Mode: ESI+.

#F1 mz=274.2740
mz 274.2738 intens 100.0 (C16H36NO2+ precursor)
mz 259.1399 intens 1.7
mz 257.2672 intens 2.7
mz 256.2631 intens 22.9 (C16H34NO+ (H2O lost))
mz 244.1190 intens 2.4
mz 238.2564 intens 1.6
mz 231.2590 intens 1.7
mz 231.1397 intens 2.7
mz 230.2506 intens 1.6
mz 217.1241 intens 2.1
mz 216.1119 intens 1.8
mz 213.0693 intens 4.1
mz 212.2343 intens 5.0
mz 201.0956 intens 1.8
mz 188.0959 intens 2.0
mz 187.1128 intens 2.0
mz 174.1014 intens 1.2
mz 172.1127 intens 1.6
Annotation: Ion formula C16H36NO2+; adduct and structure open. It comes off at 5.3 min.

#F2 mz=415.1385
mz 383.2235 intens 4.9
mz 353.2137 intens 5.0
mz 338.1819 intens 5.5
mz 243.9979 intens 5.8
mz 233.0413 intens 9.1
mz 223.0603 intens 16.2 (C11H11O5+)
mz 209.1143 intens 20.4
mz 209.0412 intens 5.3
mz 208.1093 intens 100.0 (C12H16O3+•)
mz 208.0405 intens 10.1
mz 200.1532 intens 5.6
mz 194.0912 intens 12.3
mz 193.0862 intens 48.1 (C11H13O3+)
mz 187.1443 intens 5.0
mz 179.0704 intens 31.7 (C10H11O3+)
mz 178.0616 intens 6.9
mz 177.0906 intens 16.5 (C11H13O2+)
mz 176.0820 intens 6.6
Annotation: Ion formula C22H23O8+; adduct and structure open. It comes off at 5.4 min.

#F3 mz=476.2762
mz 425.1887 intens 7.1
mz 409.3215 intens 6.4
mz 339.1922 intens 8.5 (C15H32O6P+)
mz 337.2565 intens 17.1
mz 336.2678 intens 19.0
mz 335.2595 intens 100.0
mz 304.2661 intens 16.2
mz 291.2220 intens 7.4
mz 282.0638 intens 8.5
mz 271.1749 intens 7.4
mz 261.2156 intens 7.3
mz 243.2158 intens 9.7
mz 225.1139 intens 6.5
mz 197.1348 intens 6.4
mz 195.1142 intens 7.6 (C8H20O3P+)
mz 193.1252 intens 9.0
mz 191.1440 intens 8.2
mz 190.1440 intens 8.1 (C9H20NO3+)
Annotation: Level 3: LPE 18:3 | C23H42NO7P | [M+H]+. It comes off at 5.9 min.

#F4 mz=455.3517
mz 455.3560 intens 10.3 (C30H47O3+ precursor)
mz 438.3408 intens 15.7
mz 410.3480 intens 16.0
mz 409.3459 intens 36.3 (C29H45O+ (CH2O2 lost))
mz 397.2900 intens 10.1
mz 391.3412 intens 10.6
mz 251.1819 intens 10.8
mz 229.2101 intens 10.7
mz 225.1683 intens 12.5
mz 205.1580 intens 60.6 (C14H21O+)
mz 204.1809 intens 30.8
mz 203.1802 intens 100.0 (C15H23+)
mz 201.1633 intens 21.6 (C15H21+)
mz 191.1793 intens 32.8 (C14H23+)
mz 189.1646 intens 34.6
mz 187.1472 intens 13.0 (C14H19+)
mz 177.1617 intens 19.5
mz 173.1359 intens 22.2
Annotation: Ion formula C30H47O3+; adduct and structure open. Class: Prenol lipids. It comes off at 6.7 min.
Chance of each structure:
Hederagenin, CC1(C)CCC2(C(=O)O)CCC3(C)C(=CCC4C5(C)CCC(O)C(C)(CO)C5CCC43C)C2C1 as [M+H-H2O]+, p=19%
Maslinic acid, CC1(C)CCC2(C(=O)O)CCC3(C)C(=CCC4C5(C)CC(O)C(O)C(C)(C)C5CCC43C)C2C1 as [M+H-H2O]+, p=12%
Corosolic acid, CC1CCC2(C(=O)O)CCC3(C)C(=CCC4C5(C)CC(O)C(O)C(C)(C)C5CCC43C)C2C1C as [M+H-H2O]+, p=9%
oleanonic acid, CC1(C)CCC2(C(=O)O)CCC3(C)C(=CCC4C5(C)CCC(=O)C(C)(C)C5CCC43C)C2C1 as [M+H]+, p=5%
something else, p=55%

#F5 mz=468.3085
mz 418.0901 intens 7.4
mz 395.1714 intens 7.4
mz 375.2399 intens 8.4
mz 373.3643 intens 14.6
mz 357.2821 intens 8.7
mz 355.2664 intens 11.1
mz 352.8514 intens 10.7
mz 328.2913 intens 19.8
mz 327.2905 intens 100.0 (C20H39O3+)
mz 327.2307 intens 8.0 (C15H36O5P+)
mz 309.2170 intens 8.7
mz 296.3341 intens 9.4
mz 266.0316 intens 11.8
mz 244.2105 intens 9.1
mz 239.1926 intens 12.0
mz 231.1703 intens 13.9
mz 197.1363 intens 8.1
mz 195.1378 intens 9.7 (C12H19O2+)
Annotation: Fragments are those of a lysophosphatidylethanolamine. Mass fits LPE 17:0, C22H46NO7P, as [M+H]+. The spectrum gives chain length, not branching or attachment site. It comes off at 6.8 min.

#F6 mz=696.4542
mz 565.3600 intens 18.8 (C29H49N4O7+)
mz 523.4711 intens 21.9
mz 483.3219 intens 14.7
mz 466.2900 intens 38.1 (C24H40N3O6+)
mz 450.2836 intens 14.5 (C25H40NO6+)
mz 448.2826 intens 69.5 (C26H40O6+•)
mz 431.2736 intens 23.4
mz 430.2712 intens 54.0
mz 380.2627 intens 28.2
mz 379.2566 intens 51.1
mz 361.2439 intens 25.5 (C16H33N4O5+)
mz 351.2645 intens 42.4 (C20H35N2O3+)
mz 333.2589 intens 15.3 (C25H33+)
mz 311.2412 intens 22.6
mz 310.2397 intens 55.8 (C21H30N2+•)
mz 292.2266 intens 100.0 (C18H30NO2+)
mz 256.1286 intens 75.8 (C11H18N3O4+)
mz 231.1710 intens 25.7 (C11H23N2O3+)
Annotation: Likely formula C35H61N5O9 ([M+H]+, ion C35H62N5O9+). Class: Peptidomimetics. It comes off at 7.2 min.
Chance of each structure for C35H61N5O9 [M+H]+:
Stephensiolide J, CCCCCCCCC=CCCCC(=O)NC1C(=O)NC(CO)C(=O)NC(CO)C(=O)NC(C(C)C)C(=O)NC(C(C)CC)C(=O)OC1C, p=16%
something else, p=84%

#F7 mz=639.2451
mz 639.2424 intens 100.0 (C35H35N4O8+ precursor)
mz 623.2572 intens 7.6
mz 622.2401 intens 18.3 (C35H34N4O7+•)
mz 621.2335 intens 56.7 (C35H33N4O7+ (H2O lost))
mz 609.2652 intens 5.5
mz 608.2606 intens 16.8
mz 591.2316 intens 5.9
mz 590.2092 intens 8.7
mz 589.2037 intens 21.6
mz 580.2558 intens 7.2
mz 580.2261 intens 7.8
mz 579.2295 intens 9.3
mz 563.2285 intens 19.5 (C33H31N4O5+ (C2H4O3 lost))
mz 562.2209 intens 12.1
mz 561.2145 intens 24.5 (C33H29N4O5+ (C2H6O3 lost))
mz 547.2297 intens 5.8
mz 536.2366 intens 7.1
mz 515.2039 intens 7.3
Annotation: Likely formula C35H34N4O8 ([M+H]+, ion C35H35N4O8+). Class: Tetrapyrroles and derivatives. It comes off at 7.3 min.

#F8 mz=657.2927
mz 657.2911 intens 100.0
mz 641.2807 intens 6.2
mz 640.2808 intens 11.7
mz 639.2803 intens 49.5 (C36H39N4O7+ (H2O lost))
mz 626.2698 intens 5.1
mz 625.2681 intens 13.4 (C35H37N4O7+ (CH4O lost))
mz 623.2543 intens 3.1
mz 610.2531 intens 3.1 (C35H36N3O7+ (CH5NO lost))
mz 609.2431 intens 2.8
mz 608.2577 intens 6.0
mz 607.2540 intens 13.5 (C35H35N4O6+ (CH6O2 lost))
mz 599.2704 intens 2.9
mz 598.2768 intens 6.3
mz 597.2717 intens 4.7 (C34H37N4O6+ (C2H4O2 lost))
mz 580.2611 intens 10.1
mz 579.2615 intens 16.3 (C34H35N4O5+ (C2H6O3 lost))
mz 563.2702 intens 3.7
mz 535.2325 intens 3.9
Annotation: Likely formula C36H40N4O8 ([M+H]+, ion C36H41N4O8+). It comes off at 7.6 min.

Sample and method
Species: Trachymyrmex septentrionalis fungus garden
Acquired on: maXis
This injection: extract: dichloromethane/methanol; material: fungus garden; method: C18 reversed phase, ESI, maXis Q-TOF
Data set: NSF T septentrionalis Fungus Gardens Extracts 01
